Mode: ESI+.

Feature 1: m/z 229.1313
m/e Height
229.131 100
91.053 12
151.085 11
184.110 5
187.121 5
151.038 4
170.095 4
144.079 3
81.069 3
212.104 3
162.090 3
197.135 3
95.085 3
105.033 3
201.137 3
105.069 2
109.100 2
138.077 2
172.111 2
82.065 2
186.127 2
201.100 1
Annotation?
Likely formula C14H16N2O ([M+H]+, ion C14H17N2O+). Estimated probability 0.81. RT = 196 s.
Annotated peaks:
- 229.131: C14H17N2O+ precursor
- 212.104: C14H14NO+ loss of NH3
- 201.137: C13H17N2+ loss of CO
- 201.100: C12H13N2O+ loss of C2H4
- 187.121: C12H15N2+ loss of C2H2O
- 184.110: C13H14N+ loss of CH3NO
- 172.111: C12H14N+ loss of C2H3NO
- 170.095: C12H12N+ loss of C2H5NO
- 162.090: C10H12NO+ loss of C4H5N
- 151.085: C8H11N2O+ loss of C6H6
- 144.079: C10H10N+ loss of C4H7NO
- 138.077: C7H10N2O+•
- 109.100: C8H13+
- 105.069: C8H9+
- 105.033: C7H5O+
- 95.085: C7H11+
- 91.053: C7H7+
- 82.065: C5H8N+
- 81.069: C6H9+

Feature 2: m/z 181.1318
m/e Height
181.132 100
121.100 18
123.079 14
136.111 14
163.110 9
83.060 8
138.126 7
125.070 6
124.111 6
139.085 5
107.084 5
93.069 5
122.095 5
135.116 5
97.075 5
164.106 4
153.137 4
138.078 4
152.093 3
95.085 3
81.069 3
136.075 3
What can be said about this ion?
Likely formula C10H16N2O ([M+H]+, ion C10H17N2O+). Estimated probability 0.81. RT = 160 s.
Annotated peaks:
- 181.132: C10H17N2O+ precursor
- 164.106: C10H14NO+ loss of NH3
- 153.137: C9H17N2+ loss of CO
- 152.093: C8H12N2O+•
- 139.085: C7H11N2O+ loss of C3H6
- 138.126: C9H16N+ loss of HNCO
- 138.078: C7H10N2O+•
- 136.111: C9H14N+ loss of CH3NO
- 136.075: C8H10NO+ loss of C2H7N
- 125.070: C6H9N2O+ loss of C4H8
- 124.111: C8H14N+ loss of C2H3NO
- 123.079: C8H11O+ loss of C2H6N2
- 122.095: C8H12N+ loss of C2H5NO
- 121.100: C9H13+ loss of CH4N2O
- 107.084: C8H11+ loss of C2H6N2O
- 97.075: C5H9N2+ loss of C5H8O
- 95.085: C7H11+ loss of C3H6N2O
- 93.069: C7H9+ loss of C3H8N2O
- 83.060: C4H7N2+ loss of C6H10O
- 81.069: C6H9+

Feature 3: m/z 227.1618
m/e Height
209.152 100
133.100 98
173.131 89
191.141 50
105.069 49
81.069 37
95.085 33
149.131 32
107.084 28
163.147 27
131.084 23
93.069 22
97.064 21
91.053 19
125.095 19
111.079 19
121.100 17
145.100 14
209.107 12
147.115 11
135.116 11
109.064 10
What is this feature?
Ion formula C13H23O3+; adduct and structure open. Estimated probability 1.00. RT = 222 s.
Annotated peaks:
- 209.152: C13H21O2+ loss of H2O
- 191.141: C13H19O+ loss of 2 H2O
- 173.131: C13H17+ loss of 3 H2O
- 163.147: C12H19+ loss of CH2O2 + H2O
- 149.131: C11H17+ loss of C2H6O3
- 147.115: C11H15+ loss of C2H8O3
- 145.100: C11H13+ loss of C2H10O3
- 135.116: C10H15+ loss of C3H8O3
- 133.100: C10H13+ loss of C3H10O3
- 131.084: C10H11+ loss of C3H12O3
- 125.095: C8H13O+
- 121.100: C9H13+
- 111.079: C7H11O+
- 109.064: C7H9O+
- 107.084: C8H11+
- 105.069: C8H9+
- 97.064: C6H9O+
- 95.085: C7H11+
- 93.069: C7H9+
- 91.053: C7H7+
- 81.069: C6H9+

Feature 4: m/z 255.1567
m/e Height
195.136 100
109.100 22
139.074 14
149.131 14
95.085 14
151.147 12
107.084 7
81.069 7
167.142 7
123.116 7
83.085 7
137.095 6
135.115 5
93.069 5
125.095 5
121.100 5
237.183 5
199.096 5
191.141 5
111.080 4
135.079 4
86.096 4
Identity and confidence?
Ion formula C14H23O4+; adduct and structure open. Estimated probability 0.99. RT = 230 s.
Annotated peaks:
- 195.136: C12H19O2+ loss of C2H4O2
- 191.141: C13H19O+ loss of CH2O2 + H2O
- 167.142: C11H19O+ loss of C3H4O3
- 151.147: C11H19+
- 149.131: C11H17+
- 139.074: C8H11O2+
- 137.095: C9H13O+
- 135.115: C10H15+
- 135.079: C9H11O+
- 125.095: C8H13O+
- 123.116: C9H15+
- 121.100: C9H13+
- 111.080: C7H11O+
- 109.100: C8H13+
- 107.084: C8H11+
- 95.085: C7H11+
- 93.069: C7H9+
- 83.085: C6H11+
- 81.069: C6H9+

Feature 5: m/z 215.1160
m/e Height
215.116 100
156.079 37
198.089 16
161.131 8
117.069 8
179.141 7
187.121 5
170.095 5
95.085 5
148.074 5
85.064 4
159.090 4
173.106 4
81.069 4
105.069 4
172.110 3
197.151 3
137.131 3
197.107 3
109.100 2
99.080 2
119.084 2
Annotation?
Likely formula C13H14N2O ([M+H]+, ion C13H15N2O+). Estimated probability 0.81. RT = 184 s.
Annotated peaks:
- 215.116: C13H15N2O+ precursor
- 198.089: C13H12NO+ loss of NH3
- 187.121: C12H15N2+ loss of CO
- 173.106: C11H13N2+ loss of C2H2O
- 172.110: C12H14N+ loss of HNCO
- 170.095: C12H12N+ loss of CH3NO
- 159.090: C10H11N2+ loss of C3H4O
- 156.079: C11H10N+ loss of C2H5NO
- 148.074: C9H10NO+ loss of C4H5N
- 119.084: C9H11+ loss of C4H4N2O
- 117.069: C9H9+ loss of C4H6N2O
- 105.069: C8H9+
- 99.080: C6H11O+
- 95.085: C7H11+
- 85.064: C5H9O+
- 81.069: C6H9+

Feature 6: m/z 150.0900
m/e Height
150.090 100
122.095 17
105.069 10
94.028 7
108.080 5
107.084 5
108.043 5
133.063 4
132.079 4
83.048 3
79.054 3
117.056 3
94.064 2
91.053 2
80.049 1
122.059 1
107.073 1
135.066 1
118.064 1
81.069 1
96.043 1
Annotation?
Ion formula C9H12NO+; adduct and structure open. Estimated probability 1.00. RT = 159 s.
Annotated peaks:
- 150.090: C9H12NO+ precursor
- 133.063: C9H9O+ loss of NH3
- 132.079: C9H10N+ loss of H2O
- 122.095: C8H12N+ loss of CO
- 122.059: C7H8NO+ loss of C2H4
- 118.064: C8H8N+ loss of CH4O
- 117.056: C8H7N+•
- 108.080: C7H10N+ loss of C2H2O
- 108.043: C6H6NO+ loss of C3H6
- 107.084: C8H11+ loss of HNCO
- 105.069: C8H9+ loss of CH3NO
- 94.064: C6H8N+ loss of C3H4O
- 94.028: C5H4NO+ loss of C4H8
- 91.053: C7H7+ loss of C2H5NO
- 83.048: C5H7O+ loss of C4H5N
- 80.049: C5H6N+ loss of C4H6O
- 79.054: C6H7+ loss of C3H5NO

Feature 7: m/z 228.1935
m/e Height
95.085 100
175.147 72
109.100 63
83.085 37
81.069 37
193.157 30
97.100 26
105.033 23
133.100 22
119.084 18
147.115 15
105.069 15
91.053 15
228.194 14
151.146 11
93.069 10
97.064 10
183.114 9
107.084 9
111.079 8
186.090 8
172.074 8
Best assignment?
Ion formula C13H26NO2+; adduct and structure open. Likely class: Fatty Acyls. Estimated probability 1.00. RT = 231 s.
Annotated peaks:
- 228.194: C13H26NO2+ precursor
- 193.157: C13H21O+ loss of H2O + NH3
- 175.147: C13H19+ loss of 2 H2O + NH3
- 151.146: C11H19+ loss of C2H7NO2
- 147.115: C11H15+ loss of C2H11NO2
- 133.100: C10H13+ loss of C3H13NO2
- 119.084: C9H11+
- 111.079: C7H11O+
- 109.100: C8H13+
- 107.084: C8H11+
- 105.069: C8H9+
- 97.100: C7H13+
- 97.064: C6H9O+
- 95.085: C7H11+
- 93.069: C7H9+
- 91.053: C7H7+
- 83.085: C6H11+
- 81.069: C6H9+

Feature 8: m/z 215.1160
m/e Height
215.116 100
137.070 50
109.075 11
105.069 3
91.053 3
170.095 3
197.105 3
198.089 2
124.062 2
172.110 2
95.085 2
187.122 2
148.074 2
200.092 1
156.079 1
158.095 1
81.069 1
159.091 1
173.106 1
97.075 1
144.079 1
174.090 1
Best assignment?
Likely formula C13H14N2O ([M+H]+, ion C13H15N2O+). Estimated probability 0.95. RT = 170 s.
Chance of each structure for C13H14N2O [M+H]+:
- Butrepyrazinone, Cc1nc(Cc2ccccc2)c(=O)[nH]c1C: 0.36
- 6-benzyl-3,5-dimethyl-1H-pyrazin-2-one, Cc1nc(C)c(=O)[nH]c1Cc1ccccc1: 0.04
- something else: 0.60
Annotated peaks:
- 215.116: C13H15N2O+ precursor
- 198.089: C13H12NO+ loss of NH3
- 197.105: C13H13N2+ loss of H2O
- 172.110: C12H14N+ loss of HNCO
- 170.095: C12H12N+ loss of CH3NO
- 137.070: C7H9N2O+ loss of C6H6
- 109.075: C6H9N2+
- 105.069: C8H9+
- 91.053: C7H7+

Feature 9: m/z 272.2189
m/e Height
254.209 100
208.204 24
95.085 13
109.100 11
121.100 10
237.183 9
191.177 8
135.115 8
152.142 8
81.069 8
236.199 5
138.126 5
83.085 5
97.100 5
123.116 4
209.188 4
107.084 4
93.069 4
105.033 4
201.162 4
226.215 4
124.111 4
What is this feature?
Likely formula C15H29NO3 ([M+H]+, ion C15H30NO3+). Estimated probability 0.98. RT = 240 s.
Chance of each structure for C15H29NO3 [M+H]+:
- 15-amino-15-oxopentadecanoic acid, NC(=O)CCCCCCCCCCCCCC(=O)O (in silico): 0.16
- something else: 0.84
Annotated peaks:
- 254.209: C15H28NO2+ loss of H2O
- 237.183: C15H25O2+ loss of H2O + NH3
- 236.199: C15H26NO+ loss of 2 H2O
- 209.188: C14H25O+ loss of CH5NO2
- 208.204: C14H26N+ loss of CH2O2 + H2O
- 191.177: C14H23+ loss of CH7NO3
- 152.142: C10H18N+
- 138.126: C9H16N+
- 135.115: C10H15+
- 123.116: C9H15+
- 121.100: C9H13+
- 109.100: C8H13+
- 107.084: C8H11+
- 97.100: C7H13+
- 95.085: C7H11+
- 93.069: C7H9+
- 83.085: C6H11+
- 81.069: C6H9+

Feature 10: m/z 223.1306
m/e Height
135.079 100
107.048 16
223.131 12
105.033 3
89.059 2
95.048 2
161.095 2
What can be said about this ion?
Ion formula C13H19O3+; adduct and structure open. Estimated probability 1.00. RT = 225 s.
Annotated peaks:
- 223.131: C13H19O3+ precursor
- 135.079: C9H11O+ loss of C4H8O2
- 107.048: C7H7O+

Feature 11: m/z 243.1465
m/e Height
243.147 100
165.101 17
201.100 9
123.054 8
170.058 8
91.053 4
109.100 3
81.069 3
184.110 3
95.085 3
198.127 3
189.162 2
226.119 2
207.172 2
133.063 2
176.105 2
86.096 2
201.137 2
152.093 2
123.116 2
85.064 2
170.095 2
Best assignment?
Likely formula C15H18N2O ([M+H]+, ion C15H19N2O+). Estimated probability 0.82. RT = 219 s.
Annotated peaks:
- 243.147: C15H19N2O+ precursor
- 201.137: C13H17N2+ loss of C2H2O
- 201.100: C12H13N2O+ loss of C3H6
- 198.127: C14H16N+ loss of CH3NO
- 184.110: C13H14N+ loss of C2H5NO
- 176.105: C11H14NO+ loss of C4H5N
- 170.095: C12H12N+ loss of C3H7NO
- 170.058: C11H8NO+ loss of C4H11N
- 165.101: C9H13N2O+ loss of C6H6
- 133.063: C9H9O+
- 123.116: C9H15+
- 123.054: C6H7N2O+
- 109.100: C8H13+
- 95.085: C7H11+
- 91.053: C7H7+
- 86.096: C5H12N+
- 85.064: C5H9O+
- 81.069: C6H9+

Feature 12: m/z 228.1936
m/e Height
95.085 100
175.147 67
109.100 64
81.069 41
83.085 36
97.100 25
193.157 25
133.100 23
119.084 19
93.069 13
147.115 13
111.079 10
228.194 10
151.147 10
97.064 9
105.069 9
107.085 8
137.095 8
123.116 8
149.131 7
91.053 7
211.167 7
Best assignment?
Ion formula C13H26NO2+; adduct and structure open. Estimated probability 1.00. RT = 219 s.
Annotated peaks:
- 228.194: C13H26NO2+ precursor
- 211.167: C13H23O2+ loss of NH3
- 193.157: C13H21O+ loss of H2O + NH3
- 175.147: C13H19+ loss of 2 H2O + NH3
- 151.147: C11H19+ loss of C2H7NO2
- 149.131: C11H17+ loss of C2H9NO2
- 147.115: C11H15+ loss of C2H11NO2
- 133.100: C10H13+ loss of C3H13NO2
- 123.116: C9H15+
- 119.084: C9H11+
- 111.079: C7H11O+
- 109.100: C8H13+
- 107.085: C8H11+
- 105.069: C8H9+
- 97.100: C7H13+
- 97.064: C6H9O+
- 95.085: C7H11+
- 93.069: C7H9+
- 91.053: C7H7+
- 83.085: C6H11+
- 81.069: C6H9+

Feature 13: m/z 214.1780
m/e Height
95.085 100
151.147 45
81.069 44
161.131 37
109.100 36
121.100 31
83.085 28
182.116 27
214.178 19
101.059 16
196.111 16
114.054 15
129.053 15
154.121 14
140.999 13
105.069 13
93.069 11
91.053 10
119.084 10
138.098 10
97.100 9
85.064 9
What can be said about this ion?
Ion formula C12H24NO2+; adduct and structure open. Estimated probability 0.99. RT = 190 s.
Annotated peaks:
- 214.178: C12H24NO2+ precursor
- 161.131: C12H17+ loss of 2 H2O + NH3
- 154.121: C9H16NO+ loss of C3H8O
- 151.147: C11H19+ loss of CH5NO2
- 121.100: C9H13+ loss of C3H11NO2
- 119.084: C9H11+ loss of C3H13NO2
- 114.054: C5H8NO2+
- 109.100: C8H13+
- 105.069: C8H9+
- 101.059: C5H9O2+
- 97.100: C7H13+
- 95.085: C7H11+
- 93.069: C7H9+
- 91.053: C7H7+
- 85.064: C5H9O+
- 83.085: C6H11+
- 81.069: C6H9+

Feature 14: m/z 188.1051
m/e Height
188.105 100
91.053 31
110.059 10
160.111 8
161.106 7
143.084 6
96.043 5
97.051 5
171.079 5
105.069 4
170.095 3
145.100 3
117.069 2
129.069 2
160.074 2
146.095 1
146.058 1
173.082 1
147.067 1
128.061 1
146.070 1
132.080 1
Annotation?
Ion formula C12H14NO+; adduct and structure open. Estimated probability 0.99. RT = 182 s.
Annotated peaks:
- 188.105: C12H14NO+ precursor
- 171.079: C12H11O+ loss of NH3
- 170.095: C12H12N+ loss of H2O
- 160.111: C11H14N+ loss of CO
- 160.074: C10H10NO+ loss of C2H4
- 146.095: C10H12N+ loss of C2H2O
- 146.058: C9H8NO+ loss of C3H6
- 145.100: C11H13+ loss of HNCO
- 143.084: C11H11+ loss of CH3NO
- 129.069: C10H9+ loss of C2H5NO
- 117.069: C9H9+ loss of C3H5NO
- 110.059: C6H8NO+ loss of C6H6
- 105.069: C8H9+ loss of C4H5NO
- 96.043: C5H6NO+ loss of C7H8
- 91.053: C7H7+ loss of C5H7NO

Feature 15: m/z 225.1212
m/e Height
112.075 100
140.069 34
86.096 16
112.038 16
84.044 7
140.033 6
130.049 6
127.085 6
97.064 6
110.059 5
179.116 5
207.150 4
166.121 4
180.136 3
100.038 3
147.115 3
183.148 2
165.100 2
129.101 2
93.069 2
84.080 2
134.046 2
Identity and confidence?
Likely formula C11H16N2O3 ([M+H]+, ion C11H17N2O3+). Estimated probability 0.82. RT = 157 s.
Annotated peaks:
- 179.116: C10H15N2O+ loss of CH2O2
- 140.069: C7H10NO2+ loss of C4H7NO
- 140.033: C6H6NO3+ loss of C5H11N
- 130.049: C5H8NO3+ loss of C6H9N
- 127.085: C6H11N2O+ loss of C5H6O2
- 112.075: C6H10NO+
- 112.038: C5H6NO2+
- 110.059: C6H8NO+
- 97.064: C6H9O+
- 86.096: C5H12N+
- 84.044: C4H6NO+

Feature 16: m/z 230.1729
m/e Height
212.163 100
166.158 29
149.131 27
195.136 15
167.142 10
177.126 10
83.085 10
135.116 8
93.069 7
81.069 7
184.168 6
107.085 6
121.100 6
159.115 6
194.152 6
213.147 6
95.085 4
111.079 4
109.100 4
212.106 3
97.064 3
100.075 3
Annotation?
Likely formula C12H23NO3 ([M+H]+, ion C12H24NO3+). Likely class: Fatty Acyls. Estimated probability 0.98. RT = 185 s.
Chance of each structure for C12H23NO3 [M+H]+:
- 12-amino-12-oxododecanoic acid, NC(=O)CCCCCCCCCCC(=O)O (in silico): 0.21
- something else: 0.79
Annotated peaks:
- 213.147: C12H21O3+ loss of NH3
- 212.163: C12H22NO2+ loss of H2O
- 195.136: C12H19O2+ loss of H2O + NH3
- 194.152: C12H20NO+ loss of 2 H2O
- 184.168: C11H22NO+ loss of CH2O2
- 177.126: C12H17O+ loss of 2 H2O + NH3
- 167.142: C11H19O+ loss of CH5NO2
- 166.158: C11H20N+ loss of CH2O2 + H2O
- 159.115: C12H15+ loss of H9NO3
- 149.131: C11H17+ loss of CH7NO3
- 135.116: C10H15+ loss of C2H9NO3
- 121.100: C9H13+
- 111.079: C7H11O+
- 107.085: C8H11+
- 95.085: C7H11+
- 93.069: C7H9+
- 83.085: C6H11+
- 81.069: C6H9+

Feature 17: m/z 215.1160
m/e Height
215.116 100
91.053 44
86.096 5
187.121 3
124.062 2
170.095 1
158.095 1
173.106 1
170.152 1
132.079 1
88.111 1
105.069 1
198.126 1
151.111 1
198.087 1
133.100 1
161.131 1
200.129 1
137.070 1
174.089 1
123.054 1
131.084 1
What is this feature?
Likely formula C13H14N2O ([M+H]+, ion C13H15N2O+). Estimated probability 0.74. RT = 159 s.
Annotated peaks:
- 215.116: C13H15N2O+ precursor
- 187.121: C12H15N2+ loss of CO
- 91.053: C7H7+

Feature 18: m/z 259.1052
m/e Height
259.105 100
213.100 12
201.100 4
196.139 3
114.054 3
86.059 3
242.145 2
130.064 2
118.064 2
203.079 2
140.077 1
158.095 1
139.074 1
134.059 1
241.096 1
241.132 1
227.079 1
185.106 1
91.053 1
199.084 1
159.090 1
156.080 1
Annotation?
Ion formula C14H15N2O3+; adduct and structure open. Estimated probability 0.99. RT = 202 s.
Annotated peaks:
- 259.105: C14H15N2O3+ precursor
- 241.096: C14H13N2O2+ loss of H2O
- 227.079: C13H11N2O2+ loss of CH4O
- 213.100: C13H13N2O+ loss of CH2O2
- 203.079: C11H11N2O2+ loss of C3H4O
- 201.100: C12H13N2O+ loss of C2H2O2
- 199.084: C12H11N2O+ loss of C2H4O2
- 185.106: C12H13N2+ loss of C2H2O3
- 159.090: C10H11N2+
- 158.095: C11H12N+
- 156.080: C11H10N+
- 139.074: C8H11O2+
- 134.059: C8H8NO+
- 130.064: C9H8N+
- 118.064: C8H8N+
- 114.054: C5H8NO2+
- 91.053: C7H7+
- 86.059: C4H8NO+

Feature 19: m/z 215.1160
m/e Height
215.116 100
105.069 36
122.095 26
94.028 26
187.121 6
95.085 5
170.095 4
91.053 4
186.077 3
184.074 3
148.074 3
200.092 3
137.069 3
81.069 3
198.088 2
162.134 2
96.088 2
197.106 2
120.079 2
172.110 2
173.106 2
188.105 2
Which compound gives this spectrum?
Likely formula C13H14N2O ([M+H]+, ion C13H15N2O+). Estimated probability 0.81. RT = 200 s.
Annotated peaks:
- 215.116: C13H15N2O+ precursor
- 197.106: C13H13N2+ loss of H2O
- 188.105: C12H14NO+ loss of HCN
- 187.121: C12H15N2+ loss of CO
- 184.074: C12H10NO+ loss of CH5N
- 173.106: C11H13N2+ loss of C2H2O
- 172.110: C12H14N+ loss of HNCO
- 170.095: C12H12N+ loss of CH3NO
- 148.074: C9H10NO+ loss of C4H5N
- 137.069: C7H9N2O+ loss of C6H6
- 122.095: C8H12N+ loss of C5H3NO
- 120.079: C8H10N+ loss of C5H5NO
- 105.069: C8H9+
- 95.085: C7H11+
- 94.028: C5H4NO+
- 91.053: C7H7+
- 81.069: C6H9+

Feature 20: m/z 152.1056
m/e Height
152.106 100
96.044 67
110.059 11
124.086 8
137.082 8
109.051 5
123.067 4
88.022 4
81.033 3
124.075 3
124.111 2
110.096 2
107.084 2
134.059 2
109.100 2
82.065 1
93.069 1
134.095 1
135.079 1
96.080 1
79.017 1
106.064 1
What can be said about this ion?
Ion formula C9H14NO+; adduct and structure open. Estimated probability 1.00. RT = 181 s.
Annotated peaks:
- 152.106: C9H14NO+ precursor
- 137.082: C8H11NO+•
- 124.075: C7H10NO+ loss of C2H4
- 110.059: C6H8NO+ loss of C3H6
- 96.044: C5H6NO+ loss of C4H8
- 81.033: C5H5O+ loss of C4H9N

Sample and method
Species: Homo sapiens
Mass spectrometer: Q Exactive
Material: tooth powder
Extract: methanol-water (1:1)
Method: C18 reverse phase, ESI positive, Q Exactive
Clinical group: no disease reported
Project: phase2 1000 teeth
Keywords: Teeth, Stains
